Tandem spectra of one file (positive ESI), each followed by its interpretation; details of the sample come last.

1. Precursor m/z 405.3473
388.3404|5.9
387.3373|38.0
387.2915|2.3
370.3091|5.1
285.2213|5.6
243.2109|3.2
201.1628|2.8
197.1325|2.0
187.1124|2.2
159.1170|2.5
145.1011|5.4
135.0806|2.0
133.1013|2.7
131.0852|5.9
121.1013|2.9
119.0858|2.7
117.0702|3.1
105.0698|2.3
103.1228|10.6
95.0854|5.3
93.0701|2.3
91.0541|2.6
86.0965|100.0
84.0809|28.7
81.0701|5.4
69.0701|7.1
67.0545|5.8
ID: C25H45N2O2+; most likely C25H44N2O2 as [M+H]+. No structure assigned. Retention 322 s.

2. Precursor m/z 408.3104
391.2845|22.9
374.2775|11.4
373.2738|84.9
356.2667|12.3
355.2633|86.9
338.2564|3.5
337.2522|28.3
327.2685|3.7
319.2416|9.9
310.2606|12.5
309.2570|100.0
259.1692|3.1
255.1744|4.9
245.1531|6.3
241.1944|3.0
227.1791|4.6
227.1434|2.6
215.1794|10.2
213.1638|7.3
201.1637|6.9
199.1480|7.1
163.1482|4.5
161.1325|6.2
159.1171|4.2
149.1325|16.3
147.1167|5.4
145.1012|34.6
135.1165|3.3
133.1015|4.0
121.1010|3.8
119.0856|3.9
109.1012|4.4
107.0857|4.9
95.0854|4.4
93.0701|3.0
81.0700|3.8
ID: Formula C24H38O4, ion [M+NH4]+. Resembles 12-Ketolithocholic acid (CC(CCC(=O)O)C1CCC2C3CCC4CC(O)CCC4(C)C3CC(=O)C12C) but not peak for peak; possibly an isomer. Compound class: Steroids and steroid derivatives. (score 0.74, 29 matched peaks). Retention 324 s.

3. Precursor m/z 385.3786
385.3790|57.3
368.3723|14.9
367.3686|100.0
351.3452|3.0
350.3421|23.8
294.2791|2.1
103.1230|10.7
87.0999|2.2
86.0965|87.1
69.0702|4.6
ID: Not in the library, but it fragments like 3-hydroxylauroyl cadaverine (CCCCCCCCCC(O)CC(=O)NCCCCCN) offset by +84.0939 = +C6H12. Ion C23H49N2O2+, neutral C23H48N2O2. Suggests C6H12 more (longer chain). The formula is firmer than the structure. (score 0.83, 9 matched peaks). Retention 324 s.

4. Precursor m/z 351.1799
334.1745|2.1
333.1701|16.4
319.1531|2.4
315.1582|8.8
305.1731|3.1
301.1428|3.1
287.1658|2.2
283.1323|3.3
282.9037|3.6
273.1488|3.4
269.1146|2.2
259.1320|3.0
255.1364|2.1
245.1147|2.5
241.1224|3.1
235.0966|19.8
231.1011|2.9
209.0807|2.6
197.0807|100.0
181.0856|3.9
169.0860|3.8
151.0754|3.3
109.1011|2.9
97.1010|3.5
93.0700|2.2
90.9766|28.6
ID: C19H27O6+; most likely C19H26O6 as [M+H]+. No structure assigned. Retention 324 s.

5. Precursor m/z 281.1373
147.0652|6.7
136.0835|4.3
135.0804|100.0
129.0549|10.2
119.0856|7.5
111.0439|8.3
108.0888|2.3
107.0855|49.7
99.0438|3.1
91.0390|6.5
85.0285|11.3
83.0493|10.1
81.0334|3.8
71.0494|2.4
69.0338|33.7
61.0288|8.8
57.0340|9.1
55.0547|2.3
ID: Ion formula C15H21O5+; adduct and structure open. Retention 329 s.
Structure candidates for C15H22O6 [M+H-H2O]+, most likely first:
- Cc1ccc(C2OC(CO)C(O)C(C(O)CO)O2)cc1C: 0.27
- Cc1ccc(C2OCC(O)C(C(O)C(O)CO)O2)cc1C: 0.09
- Cc1ccc(C2OCC(O)C(C(O)C(O)CO)O2)c(C)c1: 0.07
- not listed: 0.57

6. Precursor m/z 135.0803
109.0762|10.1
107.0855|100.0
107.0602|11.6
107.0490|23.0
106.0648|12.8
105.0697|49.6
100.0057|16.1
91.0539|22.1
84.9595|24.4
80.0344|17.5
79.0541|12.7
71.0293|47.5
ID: C9H11O+; most likely C9H10O as [M+H]+. No structure assigned. Likely class: Benzene and substituted derivatives. Retention 331 s.
Structure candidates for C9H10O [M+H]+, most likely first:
- 2,4-Dimethylbenzaldehyde, Cc1ccc(C=O)c(C)c1: 0.22
- 3,4-Dimethylbenzaldehyde, Cc1ccc(C=O)cc1C: 0.09
- 3,5-Dimethylbenzaldehyde, Cc1cc(C)cc(C=O)c1: 0.05
- 2,3-Dimethylbenzaldehyde, Cc1cccc(C=O)c1C: 0.04
- not listed: 0.60

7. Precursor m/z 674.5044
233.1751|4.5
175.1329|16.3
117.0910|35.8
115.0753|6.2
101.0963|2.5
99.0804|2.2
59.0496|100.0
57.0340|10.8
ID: Best structure, with high confidence: PPG (11), CC(O)COC(C)COC(C)COC(C)COC(C)COC(C)COC(C)COC(C)COC(C)COC(C)COC(C)CO (C33H68O12, [M+NH4]+). Likely class: Organooxygen compounds. Retention 332 s.
Structure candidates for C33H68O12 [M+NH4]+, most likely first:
- PPG (11), CC(O)COC(C)COC(C)COC(C)COC(C)COC(C)COC(C)COC(C)COC(C)COC(C)COC(C)CO: 0.94
- not listed: 0.06

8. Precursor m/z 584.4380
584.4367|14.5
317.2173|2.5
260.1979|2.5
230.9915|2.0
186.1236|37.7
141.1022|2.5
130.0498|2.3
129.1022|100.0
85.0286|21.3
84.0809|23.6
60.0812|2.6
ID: Ion formula C30H58N5O6+; adduct and structure open. Retention 334 s.

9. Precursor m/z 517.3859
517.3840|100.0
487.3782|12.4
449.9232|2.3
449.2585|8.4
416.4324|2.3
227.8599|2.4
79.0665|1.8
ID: No confident match or formula. Retention 338 s.

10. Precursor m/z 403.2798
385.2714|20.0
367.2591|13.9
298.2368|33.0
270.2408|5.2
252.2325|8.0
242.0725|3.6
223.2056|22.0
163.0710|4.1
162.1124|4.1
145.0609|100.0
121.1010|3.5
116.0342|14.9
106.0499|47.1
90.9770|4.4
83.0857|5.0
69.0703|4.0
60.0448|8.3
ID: C20H39N2O6+; most likely C20H38N2O6 as [M+H]+. No structure assigned. Likely class: Carboxylic acids and derivatives. Retention 340 s.
Structure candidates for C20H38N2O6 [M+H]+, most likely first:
- CC(C)CCCCCCCCCC(O)CC(=O)NCC(=O)NC(CO)C(=O)O (in silico): 0.12
- CCCCCCCCCCCCC(O)CC(=O)NCC(=O)NC(CO)C(=O)O (in silico): 0.06
- not listed: 0.82

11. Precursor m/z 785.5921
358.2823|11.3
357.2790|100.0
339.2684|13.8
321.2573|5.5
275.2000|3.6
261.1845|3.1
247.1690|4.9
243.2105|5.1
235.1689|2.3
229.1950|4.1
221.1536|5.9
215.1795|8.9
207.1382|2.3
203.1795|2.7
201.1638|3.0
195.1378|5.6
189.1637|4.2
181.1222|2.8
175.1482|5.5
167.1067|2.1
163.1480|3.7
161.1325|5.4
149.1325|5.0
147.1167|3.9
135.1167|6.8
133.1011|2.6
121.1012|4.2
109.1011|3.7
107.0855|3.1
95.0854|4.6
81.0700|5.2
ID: Ion formula C48H81O8+; adduct and structure open. Likely class: Steroids and steroid derivatives. Retention 342 s.
Structure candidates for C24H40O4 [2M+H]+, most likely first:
- Deoxycholic acid, CC(CCC(=O)O)C1CCC2C3CCC4CC(O)CCC4(C)C3CC(O)C12C: 0.30
- ChenoDeoxyCholic acid, CC(CCC(=O)O)C1CCC2C3C(O)CC4CC(O)CCC4(C)C3CCC12C: 0.13
- Hyodeoxycholic acid, CC(CCC(=O)O)C1CCC2C3CC(O)C4CC(O)CCC4(C)C3CCC12C: 0.05
- CC(CCC(=O)O)C1CCC2C3CCC4CC(O)CCC4(C)C3C(O)CC12C: 0.04
- 1beta,3alpha-Dihydroxy-5beta-cholan-24-oic Acid, CC(CCC(=O)O)C1CCC2C3CCC4CC(O)CC(O)C4(C)C3CCC12C: 0.03
- not listed: 0.45

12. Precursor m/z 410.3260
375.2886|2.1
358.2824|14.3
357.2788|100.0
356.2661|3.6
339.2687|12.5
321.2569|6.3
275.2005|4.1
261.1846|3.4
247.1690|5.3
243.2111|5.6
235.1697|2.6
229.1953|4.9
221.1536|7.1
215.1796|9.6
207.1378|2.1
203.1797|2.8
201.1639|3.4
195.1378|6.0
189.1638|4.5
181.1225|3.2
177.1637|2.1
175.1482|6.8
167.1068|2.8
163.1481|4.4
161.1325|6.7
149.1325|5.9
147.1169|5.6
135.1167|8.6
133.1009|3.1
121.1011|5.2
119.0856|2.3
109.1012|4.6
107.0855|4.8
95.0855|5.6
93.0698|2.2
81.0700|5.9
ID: ChenoDeoxyCholic acid, CC(CCC(=O)O)C1CCC2C3C(O)CC4CC(O)CCC4(C)C3CCC12C or a close isomer (C24H40O4, [M+NH4]+). Likely class: Steroids and steroid derivatives. Retention 342 s.
Structure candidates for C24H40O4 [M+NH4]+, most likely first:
- Deoxycholic acid, CC(CCC(=O)O)C1CCC2C3CCC4CC(O)CCC4(C)C3CC(O)C12C: 0.30
- ChenoDeoxyCholic acid, CC(CCC(=O)O)C1CCC2C3C(O)CC4CC(O)CCC4(C)C3CCC12C: 0.11
- Hyodeoxycholic acid, CC(CCC(=O)O)C1CCC2C3CC(O)C4CC(O)CCC4(C)C3CCC12C: 0.09
- 11beta,12beta-Dihydroxy-5beta-cholan-24-oic Acid, CC(CCC(=O)O)C1CCC2C3CCC4CCCCC4(C)C3C(O)C(O)C12C: 0.05
- CC(CCC(=O)O)C1CCC2C3CCC4CC(O)CCC4(C)C3C(O)CC12C: 0.05
- not listed: 0.40

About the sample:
Source: Homo sapiens
Acquired on: Q Exactive
Preparation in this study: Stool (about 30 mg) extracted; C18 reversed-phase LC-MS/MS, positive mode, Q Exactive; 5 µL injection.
Run details: clinical group: inflammatory bowel disease; material: feces; method: C18 reversed-phase, positive mode, Q Exactive
Project: SEED - Hyperbaric
Keywords: stool
